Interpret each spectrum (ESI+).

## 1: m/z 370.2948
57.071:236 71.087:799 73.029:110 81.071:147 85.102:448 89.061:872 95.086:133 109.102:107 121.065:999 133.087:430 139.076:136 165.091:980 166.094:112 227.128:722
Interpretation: The ion is C21H40NO4+. Confidence 1.00. Retention time: 15.8 min.
Assigned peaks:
m/z 57.071 C4H9+
m/z 71.087 C5H11+
m/z 73.029 C3H5O2+
m/z 81.071 C6H9+
m/z 85.102 C6H13+
m/z 95.086 C7H11+
m/z 109.102 C8H13+
m/z 121.065 C8H9O+
m/z 139.076 C8H11O2+
m/z 165.091 C10H13O2+
m/z 227.128 C12H19O4+

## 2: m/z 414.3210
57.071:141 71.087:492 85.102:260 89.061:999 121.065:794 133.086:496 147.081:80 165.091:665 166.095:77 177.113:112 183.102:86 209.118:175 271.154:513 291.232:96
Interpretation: The ion is C23H44NO5+. Confidence 1.00. Retention time: 15.8 min.
Assigned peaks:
m/z 57.071 C4H9+
m/z 71.087 C5H11+
m/z 85.102 C6H13+
m/z 121.065 C8H9O+
m/z 147.081 C10H11O+
m/z 165.091 C10H13O2+
m/z 183.102 C10H15O3+
m/z 209.118 C12H17O3+
m/z 271.154 C14H23O5+

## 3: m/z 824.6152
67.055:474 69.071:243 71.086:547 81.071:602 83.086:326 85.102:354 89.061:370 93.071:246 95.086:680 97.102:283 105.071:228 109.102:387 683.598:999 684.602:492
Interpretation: The ion is C47H87NO8P+. Confidence 0.99. Retention time: 15.8 min.
Assigned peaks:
m/z 67.055 C5H7+
m/z 69.071 C5H9+
m/z 71.086 C5H11+
m/z 81.071 C6H9+
m/z 83.086 C6H11+
m/z 85.102 C6H13+
m/z 93.071 C7H9+
m/z 95.086 C7H11+
m/z 97.102 C7H13+
m/z 105.071 C8H9+
m/z 109.102 C8H13+
m/z 683.598 C45H79O4+

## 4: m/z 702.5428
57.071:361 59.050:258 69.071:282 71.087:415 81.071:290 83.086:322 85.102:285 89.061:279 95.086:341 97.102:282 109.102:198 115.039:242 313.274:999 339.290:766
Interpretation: The ion is C39H77NO7P+. Likely class: Glycerophospholipids. Confidence 1.00. Retention time: 15.8 min.
Assigned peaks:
m/z 57.071 C4H9+
m/z 59.050 C3H7O+
m/z 69.071 C5H9+
m/z 71.087 C5H11+
m/z 81.071 C6H9+
m/z 83.086 C6H11+
m/z 85.102 C6H13+
m/z 95.086 C7H11+
m/z 97.102 C7H13+
m/z 109.102 C8H13+
m/z 115.039 C5H7O3+
m/z 313.274 C19H37O3+
m/z 339.290 C21H39O3+

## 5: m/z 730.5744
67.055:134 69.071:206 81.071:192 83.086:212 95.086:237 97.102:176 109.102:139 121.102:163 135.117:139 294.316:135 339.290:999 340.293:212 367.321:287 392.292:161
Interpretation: The ion is C41H81NO7P+. Confidence 1.00. Retention time: 15.8 min.
Assigned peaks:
m/z 67.055 C5H7+
m/z 69.071 C5H9+
m/z 81.071 C6H9+
m/z 83.086 C6H11+
m/z 95.086 C7H11+
m/z 97.102 C7H13+
m/z 109.102 C8H13+
m/z 121.102 C9H13+
m/z 135.117 C10H15+
m/z 294.316 C20H40N+
m/z 339.290 C21H39O3+
m/z 367.321 C23H43O3+
m/z 392.292 C20H43NO4P+

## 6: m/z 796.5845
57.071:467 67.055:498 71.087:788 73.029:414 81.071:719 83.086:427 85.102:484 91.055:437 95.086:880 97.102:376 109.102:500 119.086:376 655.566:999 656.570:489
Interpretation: Lipid: PE 40:4 (C45H82NO8P, [M+H]+). Retention time: 15.9 min.
Assigned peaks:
m/z 57.071 C4H9+
m/z 67.055 C5H7+
m/z 71.087 C5H11+
m/z 73.029 C3H5O2+
m/z 81.071 C6H9+
m/z 83.086 C6H11+
m/z 85.102 C6H13+
m/z 91.055 C7H7+
m/z 95.086 C7H11+
m/z 97.102 C7H13+
m/z 109.102 C8H13+
m/z 119.086 C9H11+
m/z 655.566 C43H75O4+

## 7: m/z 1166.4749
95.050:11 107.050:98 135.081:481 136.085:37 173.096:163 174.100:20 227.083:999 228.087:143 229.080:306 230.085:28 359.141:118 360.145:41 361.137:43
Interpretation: No confident match or formula. Retention time: 15.9 min.

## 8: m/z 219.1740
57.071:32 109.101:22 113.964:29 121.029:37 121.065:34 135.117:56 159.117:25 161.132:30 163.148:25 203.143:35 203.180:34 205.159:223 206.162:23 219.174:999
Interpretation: The ion is C15H23O+. Confidence 0.97. Retention time: 15.9 min.
Assigned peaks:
m/z 57.071 C4H9+
m/z 109.101 C8H13+
m/z 121.065 C8H9O+ (C7H14 lost)
m/z 135.117 C10H15+ (C5H8O lost)
m/z 159.117 C12H15+ (C3H8O lost)
m/z 161.132 C12H17+ (C3H6O lost)
m/z 163.148 C12H19+ (C3H4O lost)
m/z 203.143 C14H19O+ (CH4 lost)
m/z 205.159 C14H21O+ (CH2 lost)
m/z 219.174 precursor
Candidates, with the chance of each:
0.18 2,6-di-tert-butyl-4-methoxyphenol, COc1cc(C(C)(C)C)c(O)c(C(C)(C)C)c1 as [M+H-H2O]+
0.09 3,5-Di-tert-butyl-4-hydroxybenzyl alcohol, CC(C)(C)c1cc(CO)cc(C(C)(C)C)c1O as [M+H-H2O]+
0.04 3,5-Di-tert-butylbenzaldehyde, CC(C)(C)c1cc(C=O)cc(C(C)(C)C)c1 as [M+H]+
0.69 other

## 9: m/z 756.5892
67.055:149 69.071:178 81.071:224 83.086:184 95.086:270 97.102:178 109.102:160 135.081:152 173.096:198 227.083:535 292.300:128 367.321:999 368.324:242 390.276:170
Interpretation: C43H83NO7P+; most likely C43H82NO7P as [M+H]+. No structure assigned. Confidence 0.97. Retention time: 15.9 min.
Assigned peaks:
m/z 67.055 C5H7+
m/z 69.071 C5H9+
m/z 81.071 C6H9+
m/z 83.086 C6H11+
m/z 95.086 C7H11+
m/z 97.102 C7H13+
m/z 109.102 C8H13+
m/z 135.081 C9H11O+
m/z 173.096 C12H13O+
m/z 227.083 C11H16O3P+
m/z 292.300 C20H38N+
m/z 367.321 C23H43O3+
m/z 390.276 C20H41NO4P+

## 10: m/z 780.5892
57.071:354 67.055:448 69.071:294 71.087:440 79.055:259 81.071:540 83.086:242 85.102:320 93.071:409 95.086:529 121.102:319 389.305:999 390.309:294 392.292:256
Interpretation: The ion is C45H83NO7P+. Confidence 0.96. Retention time: 15.9 min.
Assigned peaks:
m/z 57.071 C4H9+
m/z 67.055 C5H7+
m/z 69.071 C5H9+
m/z 71.087 C5H11+
m/z 79.055 C6H7+
m/z 81.071 C6H9+
m/z 83.086 C6H11+
m/z 85.102 C6H13+
m/z 93.071 C7H9+
m/z 95.086 C7H11+
m/z 121.102 C9H13+
m/z 389.305 C25H41O3+
m/z 392.292 C20H43NO4P+

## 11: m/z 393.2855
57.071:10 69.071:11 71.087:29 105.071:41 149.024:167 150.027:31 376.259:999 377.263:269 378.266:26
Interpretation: Ion formula probably C21H37N4O3+. Confidence 0.64. Retention time: 15.9 min.
Assigned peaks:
m/z 105.071 C8H9+
m/z 149.024 C8H5O3+
m/z 376.259 C21H34N3O3+ (NH3 lost)
Candidates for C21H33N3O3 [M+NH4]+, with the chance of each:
0.25 CC(C)(C)C(=O)Nc1cc(NC(=O)C(C)(C)C)cc(NC(=O)C(C)(C)C)c1
0.75 other

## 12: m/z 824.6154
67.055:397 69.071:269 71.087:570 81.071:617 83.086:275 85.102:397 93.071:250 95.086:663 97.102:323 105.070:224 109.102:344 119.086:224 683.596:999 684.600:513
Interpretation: The ion is C47H87NO8P+. Likely class: Glycerophospholipids. Confidence 0.99. Retention time: 16.0 min.
Assigned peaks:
m/z 67.055 C5H7+
m/z 69.071 C5H9+
m/z 71.087 C5H11+
m/z 81.071 C6H9+
m/z 83.086 C6H11+
m/z 85.102 C6H13+
m/z 93.071 C7H9+
m/z 95.086 C7H11+
m/z 97.102 C7H13+
m/z 105.070 C8H9+
m/z 109.102 C8H13+
m/z 119.086 C9H11+
m/z 683.596 C45H79O4+

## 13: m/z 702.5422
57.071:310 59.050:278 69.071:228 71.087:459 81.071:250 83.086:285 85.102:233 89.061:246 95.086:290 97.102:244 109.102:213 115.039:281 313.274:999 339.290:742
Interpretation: The ion is C39H77NO7P+. Likely class: Glycerophospholipids. Confidence 1.00. Retention time: 16.0 min.
Assigned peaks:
m/z 57.071 C4H9+
m/z 59.050 C3H7O+
m/z 69.071 C5H9+
m/z 71.087 C5H11+
m/z 81.071 C6H9+
m/z 83.086 C6H11+
m/z 85.102 C6H13+
m/z 95.086 C7H11+
m/z 97.102 C7H13+
m/z 109.102 C8H13+
m/z 115.039 C5H7O3+
m/z 313.274 C19H37O3+
m/z 339.290 C21H39O3+

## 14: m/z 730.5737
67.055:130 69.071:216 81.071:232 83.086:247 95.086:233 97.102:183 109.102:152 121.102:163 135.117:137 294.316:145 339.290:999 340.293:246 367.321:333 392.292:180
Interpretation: The ion is C41H81NO7P+. Confidence 1.00. Retention time: 16.0 min.
Assigned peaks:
m/z 67.055 C5H7+
m/z 69.071 C5H9+
m/z 81.071 C6H9+
m/z 83.086 C6H11+
m/z 95.086 C7H11+
m/z 97.102 C7H13+
m/z 109.102 C8H13+
m/z 121.102 C9H13+
m/z 135.117 C10H15+
m/z 294.316 C20H40N+
m/z 339.290 C21H39O3+
m/z 367.321 C23H43O3+
m/z 392.292 C20H43NO4P+

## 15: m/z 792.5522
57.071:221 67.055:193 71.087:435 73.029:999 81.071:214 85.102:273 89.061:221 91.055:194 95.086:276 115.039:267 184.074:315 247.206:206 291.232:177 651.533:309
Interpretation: The ion is C45H79NO8P+. Confidence 0.99. Retention time: 16.0 min.
Assigned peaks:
m/z 57.071 C4H9+
m/z 67.055 C5H7+
m/z 71.087 C5H11+
m/z 73.029 C3H5O2+
m/z 81.071 C6H9+
m/z 85.102 C6H13+
m/z 91.055 C7H7+
m/z 95.086 C7H11+
m/z 115.039 C5H7O3+
m/z 184.074 C5H15NO4P+
m/z 247.206 C17H27O+
m/z 291.232 C19H31O2+

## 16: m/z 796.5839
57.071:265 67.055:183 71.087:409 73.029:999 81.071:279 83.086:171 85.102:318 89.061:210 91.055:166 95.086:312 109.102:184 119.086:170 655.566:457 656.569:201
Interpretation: phosphatidylethanolamine; PE 40:4; C45H82NO8P; [M+H]+. Retention time: 16.0 min.
Assigned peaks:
m/z 57.071 C4H9+
m/z 67.055 C5H7+
m/z 71.087 C5H11+
m/z 73.029 C3H5O2+
m/z 81.071 C6H9+
m/z 83.086 C6H11+
m/z 85.102 C6H13+
m/z 91.055 C7H7+
m/z 95.086 C7H11+
m/z 109.102 C8H13+
m/z 119.086 C9H11+
m/z 655.566 C43H75O4+

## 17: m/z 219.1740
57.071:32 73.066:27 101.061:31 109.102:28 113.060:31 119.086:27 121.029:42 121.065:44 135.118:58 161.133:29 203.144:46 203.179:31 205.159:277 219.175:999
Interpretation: The ion is C15H23O+. Confidence 0.97. Retention time: 16.0 min.
Assigned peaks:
m/z 57.071 C4H9+
m/z 73.066 C4H9O+
m/z 109.102 C8H13+
m/z 119.086 C9H11+
m/z 121.065 C8H9O+ (C7H14 lost)
m/z 135.118 C10H15+ (C5H8O lost)
m/z 161.133 C12H17+ (C3H6O lost)
m/z 203.144 C14H19O+ (CH4 lost)
m/z 205.159 C14H21O+ (CH2 lost)
m/z 219.175 precursor
Candidates, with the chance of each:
0.18 2,6-di-tert-butyl-4-methoxyphenol, COc1cc(C(C)(C)C)c(O)c(C(C)(C)C)c1 as [M+H-H2O]+
0.09 3,5-Di-tert-butyl-4-hydroxybenzyl alcohol, CC(C)(C)c1cc(CO)cc(C(C)(C)C)c1O as [M+H-H2O]+
0.04 3,5-Di-tert-butylbenzaldehyde, CC(C)(C)c1cc(C=O)cc(C(C)(C)C)c1 as [M+H]+
0.69 other

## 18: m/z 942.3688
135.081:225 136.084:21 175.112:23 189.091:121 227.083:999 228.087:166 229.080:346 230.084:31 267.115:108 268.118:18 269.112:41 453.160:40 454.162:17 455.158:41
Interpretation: Not annotated. Retention time: 16.1 min.

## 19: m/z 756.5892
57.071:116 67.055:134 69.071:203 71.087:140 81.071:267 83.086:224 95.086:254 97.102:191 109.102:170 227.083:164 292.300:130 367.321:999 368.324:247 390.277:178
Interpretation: C43H83NO7P+; most likely C43H82NO7P as [M+H]+. No structure assigned. Likely class: Glycerophospholipids. Confidence 0.98. Retention time: 16.1 min.
Assigned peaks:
m/z 57.071 C4H9+
m/z 67.055 C5H7+
m/z 69.071 C5H9+
m/z 71.087 C5H11+
m/z 81.071 C6H9+
m/z 83.086 C6H11+
m/z 95.086 C7H11+
m/z 97.102 C7H13+
m/z 109.102 C8H13+
m/z 227.083 C11H16O3P+
m/z 292.300 C20H38N+
m/z 367.321 C23H43O3+
m/z 390.277 C20H41NO4P+

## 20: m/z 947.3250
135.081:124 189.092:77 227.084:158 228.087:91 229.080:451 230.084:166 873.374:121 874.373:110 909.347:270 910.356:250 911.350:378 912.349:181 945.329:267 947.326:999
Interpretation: Unassigned. Retention time: 16.1 min.

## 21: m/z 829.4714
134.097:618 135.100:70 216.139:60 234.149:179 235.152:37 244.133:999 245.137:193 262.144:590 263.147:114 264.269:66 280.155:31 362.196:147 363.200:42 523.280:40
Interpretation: No annotation. Retention time: 16.1 min.

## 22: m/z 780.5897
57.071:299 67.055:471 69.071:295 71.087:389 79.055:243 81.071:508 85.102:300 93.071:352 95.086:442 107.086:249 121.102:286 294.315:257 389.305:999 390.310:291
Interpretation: The ion is C45H83NO7P+. Confidence 0.96. Retention time: 16.1 min.
Assigned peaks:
m/z 57.071 C4H9+
m/z 67.055 C5H7+
m/z 69.071 C5H9+
m/z 71.087 C5H11+
m/z 79.055 C6H7+
m/z 81.071 C6H9+
m/z 85.102 C6H13+
m/z 93.071 C7H9+
m/z 95.086 C7H11+
m/z 107.086 C8H11+
m/z 121.102 C9H13+
m/z 294.315 C20H40N+
m/z 389.305 C25H41O3+

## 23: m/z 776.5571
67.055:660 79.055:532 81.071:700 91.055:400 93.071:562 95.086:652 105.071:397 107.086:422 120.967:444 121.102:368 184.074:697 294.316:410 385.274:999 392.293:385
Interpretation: The ion is C45H79NO7P+. Confidence 0.99. Retention time: 16.1 min.
Assigned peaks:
m/z 67.055 C5H7+
m/z 79.055 C6H7+
m/z 81.071 C6H9+
m/z 91.055 C7H7+
m/z 93.071 C7H9+
m/z 95.086 C7H11+
m/z 105.071 C8H9+
m/z 107.086 C8H11+
m/z 121.102 C9H13+
m/z 184.074 C5H15NO4P+
m/z 294.316 C20H40N+
m/z 392.293 C20H43NO4P+

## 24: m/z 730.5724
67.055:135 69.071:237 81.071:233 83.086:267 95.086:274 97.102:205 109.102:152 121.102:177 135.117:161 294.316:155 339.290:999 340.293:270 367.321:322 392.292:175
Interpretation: The ion is C41H81NO7P+. Confidence 1.00. Retention time: 16.2 min.
Assigned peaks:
m/z 67.055 C5H7+
m/z 69.071 C5H9+
m/z 81.071 C6H9+
m/z 83.086 C6H11+
m/z 95.086 C7H11+
m/z 97.102 C7H13+
m/z 109.102 C8H13+
m/z 121.102 C9H13+
m/z 135.117 C10H15+
m/z 294.316 C20H40N+
m/z 339.290 C21H39O3+
m/z 367.321 C23H43O3+
m/z 392.292 C20H43NO4P+

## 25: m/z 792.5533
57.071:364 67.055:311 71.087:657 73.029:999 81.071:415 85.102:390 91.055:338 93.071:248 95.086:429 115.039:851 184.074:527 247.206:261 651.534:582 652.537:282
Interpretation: The ion is C45H79NO8P+. Confidence 0.99. Retention time: 16.2 min.
Assigned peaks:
m/z 57.071 C4H9+
m/z 67.055 C5H7+
m/z 71.087 C5H11+
m/z 73.029 C3H5O2+
m/z 81.071 C6H9+
m/z 85.102 C6H13+
m/z 91.055 C7H7+
m/z 93.071 C7H9+
m/z 95.086 C7H11+
m/z 115.039 C5H7O3+
m/z 184.074 C5H15NO4P+
m/z 247.206 C17H27O+

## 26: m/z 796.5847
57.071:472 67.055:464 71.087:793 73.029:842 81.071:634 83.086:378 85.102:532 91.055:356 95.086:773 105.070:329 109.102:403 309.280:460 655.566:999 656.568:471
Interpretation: PE 40:4, C45H82NO8P, [M+H]+; phosphatidylethanolamine by its class-specific fragments. Retention time: 16.2 min.
Assigned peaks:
m/z 57.071 C4H9+
m/z 67.055 C5H7+
m/z 71.087 C5H11+
m/z 73.029 C3H5O2+
m/z 81.071 C6H9+
m/z 83.086 C6H11+
m/z 85.102 C6H13+
m/z 91.055 C7H7+
m/z 95.086 C7H11+
m/z 105.070 C8H9+
m/z 109.102 C8H13+
m/z 309.280 C20H37O2+
m/z 655.566 C43H75O4+

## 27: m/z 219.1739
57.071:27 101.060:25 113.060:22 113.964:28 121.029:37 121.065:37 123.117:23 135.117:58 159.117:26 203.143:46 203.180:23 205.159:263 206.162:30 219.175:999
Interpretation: The ion is C15H23O+. Confidence 0.97. Retention time: 16.2 min.
Assigned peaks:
m/z 57.071 C4H9+
m/z 121.065 C8H9O+ (C7H14 lost)
m/z 123.117 C9H15+ (C6H8O lost)
m/z 135.117 C10H15+ (C5H8O lost)
m/z 159.117 C12H15+ (C3H8O lost)
m/z 203.143 C14H19O+ (CH4 lost)
m/z 205.159 C14H21O+ (CH2 lost)
m/z 219.175 precursor
Candidates, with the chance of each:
0.18 2,6-di-tert-butyl-4-methoxyphenol, COc1cc(C(C)(C)C)c(O)c(C(C)(C)C)c1 as [M+H-H2O]+
0.09 3,5-Di-tert-butyl-4-hydroxybenzyl alcohol, CC(C)(C)c1cc(CO)cc(C(C)(C)C)c1O as [M+H-H2O]+
0.04 3,5-Di-tert-butylbenzaldehyde, CC(C)(C)c1cc(C=O)cc(C(C)(C)C)c1 as [M+H]+
0.69 other

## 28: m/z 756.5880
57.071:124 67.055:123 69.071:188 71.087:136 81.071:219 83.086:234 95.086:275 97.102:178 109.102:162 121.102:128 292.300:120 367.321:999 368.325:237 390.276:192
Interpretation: C43H83NO7P+; most likely C43H82NO7P as [M+H]+. No structure assigned. Likely class: Glycerophospholipids. Confidence 0.98. Retention time: 16.2 min.
Assigned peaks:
m/z 57.071 C4H9+
m/z 67.055 C5H7+
m/z 69.071 C5H9+
m/z 71.087 C5H11+
m/z 81.071 C6H9+
m/z 83.086 C6H11+
m/z 95.086 C7H11+
m/z 97.102 C7H13+
m/z 109.102 C8H13+
m/z 121.102 C9H13+
m/z 292.300 C20H38N+
m/z 367.321 C23H43O3+
m/z 390.276 C20H41NO4P+

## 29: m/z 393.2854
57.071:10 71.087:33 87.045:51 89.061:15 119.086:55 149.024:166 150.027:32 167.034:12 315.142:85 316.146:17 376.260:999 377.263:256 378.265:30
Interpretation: Ion formula probably C21H37N4O3+. Confidence 0.64. Retention time: 16.2 min.
Assigned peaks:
m/z 87.045 C4H7O2+
m/z 119.086 C9H11+
m/z 149.024 C8H5O3+
m/z 376.260 C21H34N3O3+ (NH3 lost)
Candidates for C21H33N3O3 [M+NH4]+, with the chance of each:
0.25 CC(C)(C)C(=O)Nc1cc(NC(=O)C(C)(C)C)cc(NC(=O)C(C)(C)C)c1
0.75 other

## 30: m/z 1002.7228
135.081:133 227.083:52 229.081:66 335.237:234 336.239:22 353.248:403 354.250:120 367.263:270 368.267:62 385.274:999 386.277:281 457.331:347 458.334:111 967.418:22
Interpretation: No annotation. Retention time: 16.3 min.

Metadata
Organism or sample type: Fusarium fujikuroi
Mass spectrometer: Q Exactive
Treatment: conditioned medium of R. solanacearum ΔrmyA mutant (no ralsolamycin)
Medium: high-nitrogen ICI medium (60 mM NH4NO3)
Material: culture extract
Project: Fusarium
MassIVE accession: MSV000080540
